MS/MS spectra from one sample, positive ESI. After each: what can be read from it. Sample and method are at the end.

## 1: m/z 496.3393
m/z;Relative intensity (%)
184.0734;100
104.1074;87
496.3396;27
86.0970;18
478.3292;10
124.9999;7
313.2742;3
LPC 16:0, C24H50NO7P, [M+H]+; lysophosphatidylcholine by its class-specific fragments. RT = 364 s

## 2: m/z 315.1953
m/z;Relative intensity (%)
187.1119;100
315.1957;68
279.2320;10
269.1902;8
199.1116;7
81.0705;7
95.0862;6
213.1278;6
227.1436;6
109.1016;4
Tentative: 1,4a-dimethyl-9-oxo-7-propan-2-yl-3,4,10,10a-tetrahydro-2H-phenanthrene-1-carboxylic acid (C20H26O3, [M+H]+), C1(=O)CC2C(C)(C(=O)O)CCCC2(C)c2ccc(C(C)C)cc21, or a close isomer. RT = 361 s

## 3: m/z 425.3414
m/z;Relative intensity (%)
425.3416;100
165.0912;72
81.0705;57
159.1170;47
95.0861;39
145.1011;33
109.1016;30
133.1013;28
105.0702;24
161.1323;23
Peaks explained: 165.0912 C10H13O2+, 81.0705 C6H9+. The ion is C29H45O2+. Likely class: Steroids and steroid derivatives. RT = 378 s

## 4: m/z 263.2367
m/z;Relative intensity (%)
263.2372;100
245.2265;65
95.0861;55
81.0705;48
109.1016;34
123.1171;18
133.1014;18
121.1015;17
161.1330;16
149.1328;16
The ion is C18H31O+. Likely class: Fatty Acyls. RT = 382 s

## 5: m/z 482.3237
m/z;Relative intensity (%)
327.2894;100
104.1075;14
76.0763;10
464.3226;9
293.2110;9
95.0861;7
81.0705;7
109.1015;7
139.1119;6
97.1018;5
C23H49NO7P+; most likely C23H48NO7P as [M+H]+. No structure assigned. RT = 370 s.
Structure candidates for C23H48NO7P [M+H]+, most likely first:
- CCCCCCCCCCCCCCCCC(=O)OCC(O)COP(=O)(O)OCCNC (in silico): 17%
- none of these: 83%

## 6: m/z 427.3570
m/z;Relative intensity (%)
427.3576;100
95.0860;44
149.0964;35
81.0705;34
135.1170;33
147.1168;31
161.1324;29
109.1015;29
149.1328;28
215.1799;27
Assigned ions: 161.1324 C12H17+, 149.0964 C10H13O+, 147.1168 C11H15+, 109.1015 C8H13+, 95.0860 C7H11+, 81.0705 C6H9+. The ion is C29H47O2+. Likely class: Steroids and steroid derivatives. RT = 376 s

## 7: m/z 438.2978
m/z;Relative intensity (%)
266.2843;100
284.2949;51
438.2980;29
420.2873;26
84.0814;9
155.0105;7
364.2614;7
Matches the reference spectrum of LPE O-16:1: C21H44NO6P, ion [M+H]+. Belongs to ether lysophosphatidylethanolamine. RT = 366 s

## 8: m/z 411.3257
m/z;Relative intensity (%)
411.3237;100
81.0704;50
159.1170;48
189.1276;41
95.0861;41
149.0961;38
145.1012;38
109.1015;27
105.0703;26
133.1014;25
No confident match or formula. RT = 365 s

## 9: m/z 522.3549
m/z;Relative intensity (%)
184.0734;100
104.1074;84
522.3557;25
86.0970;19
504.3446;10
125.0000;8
lysophosphatidylcholine; LPC 18:1; C26H52NO7P; [M+H]+. RT = 368 s

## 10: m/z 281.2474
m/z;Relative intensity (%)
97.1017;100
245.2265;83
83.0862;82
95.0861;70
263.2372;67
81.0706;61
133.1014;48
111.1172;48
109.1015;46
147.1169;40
Fragments: 263.2372 C18H31O+, 245.2265 C18H29+, 97.1017 C7H13+, 95.0861 C7H11+, 83.0862 C6H11+, 81.0706 C6H9+. The ion is C18H33O2+. Likely class: Fatty Acyls. RT = 382 s

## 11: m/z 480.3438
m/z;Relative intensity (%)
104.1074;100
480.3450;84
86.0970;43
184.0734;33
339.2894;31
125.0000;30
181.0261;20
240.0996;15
C24H51NO6P+; most likely C24H50NO6P as [M+H]+. No structure assigned. Likely class: Glycerophospholipids. RT = 366 s

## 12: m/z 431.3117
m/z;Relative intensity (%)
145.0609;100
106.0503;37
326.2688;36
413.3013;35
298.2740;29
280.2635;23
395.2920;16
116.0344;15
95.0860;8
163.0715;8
C22H43N2O6+; most likely C22H42N2O6 as [M+H]+. No structure assigned. Likely class: Carboxylic acids and derivatives. RT = 367 s.
Structure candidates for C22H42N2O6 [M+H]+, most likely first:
- N-3-hydroxy-13-methyl-hexadecanoyl glycyl-serine, CC(C)CCCCCCCCCCCC(O)CC(=O)NCC(=O)NC(CO)C(=O)O: 30%
- CCCCCCCCCCCCCCC(O)CC(=O)NCC(=O)NC(CO)C(=O)O (in silico): 3%
- CCCC(C)CCCCCCCCCC(O)CC(=O)NCC(=O)NC(CO)C(=O)O: 3%
- none of these: 64%

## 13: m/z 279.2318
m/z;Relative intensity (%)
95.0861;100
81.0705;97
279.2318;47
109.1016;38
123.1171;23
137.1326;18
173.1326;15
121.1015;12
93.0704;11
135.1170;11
FA 18:3, C18H30O2, [M+H]+ (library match). RT = 377 s

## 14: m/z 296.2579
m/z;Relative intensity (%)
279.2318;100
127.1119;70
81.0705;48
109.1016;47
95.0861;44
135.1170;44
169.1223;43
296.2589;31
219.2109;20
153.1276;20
The ion is C18H34NO2+. RT = 363 s

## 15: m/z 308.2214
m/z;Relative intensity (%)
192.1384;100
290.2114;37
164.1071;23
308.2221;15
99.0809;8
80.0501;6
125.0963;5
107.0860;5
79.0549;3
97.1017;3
Main product ions: 290.2114 C18H28NO2+, 192.1384 C12H18NO+, 164.1071 C10H14NO+. The ion is C18H30NO3+. RT = 361 s

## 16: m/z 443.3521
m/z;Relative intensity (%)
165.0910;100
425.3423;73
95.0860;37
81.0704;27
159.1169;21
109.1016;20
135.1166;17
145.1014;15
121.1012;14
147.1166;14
Fragments: 425.3423 C29H45O2+, 165.0910 C10H13O2+. The ion is C29H47O3+. Likely class: Steroids and steroid derivatives. RT = 378 s

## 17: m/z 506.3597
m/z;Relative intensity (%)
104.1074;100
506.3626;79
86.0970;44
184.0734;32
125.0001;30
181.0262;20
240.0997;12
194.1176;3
[M+H]+ of LPC O-18:2, C26H52NO6P. RT = 373 s

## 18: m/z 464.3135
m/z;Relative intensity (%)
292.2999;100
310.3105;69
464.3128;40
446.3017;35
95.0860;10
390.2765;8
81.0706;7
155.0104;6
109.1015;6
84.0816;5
C23H47NO6P+; most likely C23H46NO6P as [M+H]+. No structure assigned. Likely class: Glycerophospholipids. RT = 372 s.
Structure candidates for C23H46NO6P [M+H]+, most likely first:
- CCCCCC=CCC=CCCCCCCCCNCCOP(=O)(O)OCC(O)CO (in silico): 13%
- none of these: 87%

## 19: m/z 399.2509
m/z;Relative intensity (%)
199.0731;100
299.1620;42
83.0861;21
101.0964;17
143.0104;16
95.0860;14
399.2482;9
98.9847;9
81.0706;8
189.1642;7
Level 3: C18H39O7P | [M+H]+ | Tri(butoxyethyl)phosphate or isomer | CCCCOCCOP(=O)(OCCOCCCC)OCCOCCCC. Class: Organic acids and derivatives > Organic phosphoric acids and derivatives. RT = 381 s

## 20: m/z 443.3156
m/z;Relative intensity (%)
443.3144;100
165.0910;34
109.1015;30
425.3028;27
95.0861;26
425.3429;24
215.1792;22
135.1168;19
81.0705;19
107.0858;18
The ion is C28H43O4+. RT = 379 s

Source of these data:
Source: Mus musculus
MS platform: Q Exactive
Preparation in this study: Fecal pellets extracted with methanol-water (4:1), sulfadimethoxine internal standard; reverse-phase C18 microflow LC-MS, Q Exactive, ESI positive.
Sample metadata: health: healthy; diet phase: returned to normal diet; extract: methanol-water (4:1); time: day 75; method: C18 reverse phase, ESI positive, Q Exactive, microflow; material: feces; treatment: iron-supplemented diet (0.6% Fe)
Dataset: 09182020 Mouse diet study microflow
